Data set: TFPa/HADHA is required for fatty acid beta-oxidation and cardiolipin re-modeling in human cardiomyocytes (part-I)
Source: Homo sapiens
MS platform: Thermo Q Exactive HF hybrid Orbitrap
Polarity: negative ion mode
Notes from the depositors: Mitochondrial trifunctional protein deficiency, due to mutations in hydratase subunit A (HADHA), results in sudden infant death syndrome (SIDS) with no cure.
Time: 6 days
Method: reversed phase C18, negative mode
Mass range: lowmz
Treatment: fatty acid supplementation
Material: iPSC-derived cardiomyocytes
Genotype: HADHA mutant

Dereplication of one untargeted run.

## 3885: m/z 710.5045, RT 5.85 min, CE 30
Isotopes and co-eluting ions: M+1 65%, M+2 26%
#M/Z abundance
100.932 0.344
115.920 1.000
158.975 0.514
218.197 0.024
Unknown.

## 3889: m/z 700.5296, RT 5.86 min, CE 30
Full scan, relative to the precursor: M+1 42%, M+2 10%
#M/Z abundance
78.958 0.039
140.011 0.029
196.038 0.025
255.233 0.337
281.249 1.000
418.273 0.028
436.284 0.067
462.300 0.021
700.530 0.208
The ion is C39H75NO7P-. Class: Glycerophospholipids.
Peak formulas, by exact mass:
  255.233 C16H31O2-
  281.249 C18H33O2-
  436.284 C21H43NO6P-
  700.530 C39H75NO7P- precursor

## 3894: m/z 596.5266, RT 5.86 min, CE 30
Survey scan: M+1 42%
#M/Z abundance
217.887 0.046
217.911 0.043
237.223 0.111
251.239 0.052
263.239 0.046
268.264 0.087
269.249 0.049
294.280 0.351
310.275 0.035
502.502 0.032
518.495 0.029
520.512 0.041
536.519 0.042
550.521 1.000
The ion is C36H70NO5-. Class: Sphingolipids.
Peak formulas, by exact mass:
  237.223 C16H29O-
  251.239 C17H31O-
  263.239 C18H31O-
  268.264 C17H34NO-
  269.249 C17H33O2-
  294.280 C19H36NO-
  550.521 C35H68NO3- (loss of CH2O2)

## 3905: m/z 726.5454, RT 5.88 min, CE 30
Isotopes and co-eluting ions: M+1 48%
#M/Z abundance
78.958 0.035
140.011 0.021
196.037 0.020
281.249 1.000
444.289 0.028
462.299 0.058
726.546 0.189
Lipid PE O-36:3 (C41H78NO7P, [M-H]-); chains and positions are not fixed.
Peak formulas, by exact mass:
  281.249 C18H33O2-
  462.299 C23H45NO6P-
  726.546 C41H77NO7P- precursor

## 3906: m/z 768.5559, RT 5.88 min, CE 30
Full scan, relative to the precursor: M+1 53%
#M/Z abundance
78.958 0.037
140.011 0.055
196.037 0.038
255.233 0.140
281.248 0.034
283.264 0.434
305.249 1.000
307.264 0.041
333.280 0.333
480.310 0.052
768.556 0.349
phosphatidylethanolamine; PE 18:0_20:3; C43H80NO8P; [M-H]-.
Peak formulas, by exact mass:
  140.011 C2H7NO4P-
  255.233 C16H31O2-
  283.264 C18H35O2-
  305.249 C20H33O2-
  307.264 C20H35O2-
  333.280 C22H37O2-
  480.310 C23H47NO7P-
  768.556 C43H79NO8P- precursor

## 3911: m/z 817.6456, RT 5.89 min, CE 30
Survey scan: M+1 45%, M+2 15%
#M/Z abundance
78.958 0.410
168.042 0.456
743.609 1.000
Likely formula C43H87N2O6P ([M+CH3COO]-, ion C45H90N2O8P-).
Peak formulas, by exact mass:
  168.042 C4H11NO4P-
  743.609 C42H84N2O6P- (loss of C3H6O2)

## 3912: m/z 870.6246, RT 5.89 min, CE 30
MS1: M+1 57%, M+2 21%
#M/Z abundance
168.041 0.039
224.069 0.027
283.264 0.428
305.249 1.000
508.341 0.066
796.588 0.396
[M+CH3COO]- of PC 18:0_20:3, C46H86NO8P (rule-based lipid annotation).
Peak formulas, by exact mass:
  283.264 C18H35O2-
  305.249 C20H33O2-
  508.341 C25H51NO7P-
  796.588 C45H83NO8P- (loss of C3H6O2)

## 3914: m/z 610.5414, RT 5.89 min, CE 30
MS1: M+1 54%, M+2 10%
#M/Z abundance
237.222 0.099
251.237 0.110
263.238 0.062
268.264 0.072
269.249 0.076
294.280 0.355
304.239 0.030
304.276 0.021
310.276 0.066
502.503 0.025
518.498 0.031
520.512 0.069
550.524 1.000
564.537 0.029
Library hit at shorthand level: Cer 35:1;O2 | C35H69NO3 | [M+CH3COO]-. Only the total of carbons and double bonds is known.
Peak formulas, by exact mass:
  237.222 C16H29O-
  251.237 C17H31O-
  263.238 C18H31O-
  268.264 C17H34NO-
  269.249 C17H33O2-
  294.280 C19H36NO-
  310.276 C19H36NO2-

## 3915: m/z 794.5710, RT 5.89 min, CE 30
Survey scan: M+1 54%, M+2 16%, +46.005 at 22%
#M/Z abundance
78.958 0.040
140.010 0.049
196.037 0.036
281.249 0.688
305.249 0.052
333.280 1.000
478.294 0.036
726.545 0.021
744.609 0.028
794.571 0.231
PE 18:1_22:3, C45H82NO8P, [M-H]-; phosphatidylethanolamine by its class-specific fragments. Chain lengths come from the fragments; sn-positions and double-bond positions are open.
Peak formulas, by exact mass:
  281.249 C18H33O2-
  305.249 C20H33O2-
  333.280 C22H37O2-
  794.571 C45H81NO8P- precursor

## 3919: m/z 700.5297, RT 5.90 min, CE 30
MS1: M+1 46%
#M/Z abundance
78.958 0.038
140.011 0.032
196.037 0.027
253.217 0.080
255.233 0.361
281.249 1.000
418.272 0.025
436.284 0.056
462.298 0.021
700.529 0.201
Likely formula C39H76NO7P ([M-H]-, ion C39H75NO7P-).
Peak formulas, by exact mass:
  253.217 C16H29O2-
  255.233 C16H31O2-
  281.249 C18H33O2-
  436.284 C21H43NO6P-
  700.529 C39H75NO7P- precursor

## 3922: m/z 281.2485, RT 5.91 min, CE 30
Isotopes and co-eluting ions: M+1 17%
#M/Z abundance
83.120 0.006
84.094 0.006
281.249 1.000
The ion is C18H33O2-. Possibly formed in the source.

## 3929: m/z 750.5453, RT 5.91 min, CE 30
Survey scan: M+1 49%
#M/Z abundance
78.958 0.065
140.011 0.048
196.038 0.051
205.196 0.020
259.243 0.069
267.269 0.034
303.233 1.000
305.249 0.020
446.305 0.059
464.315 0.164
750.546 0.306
Likely formula C43H78NO7P ([M-H]-, ion C43H77NO7P-). Class: Glycerophospholipids.
Peak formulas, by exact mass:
  140.011 C2H7NO4P-
  196.038 C5H11NO5P-
  259.243 C19H31-
  303.233 C20H31O2-
  446.305 C23H45NO5P-
  464.315 C23H47NO6P-
  750.546 C43H77NO7P- precursor
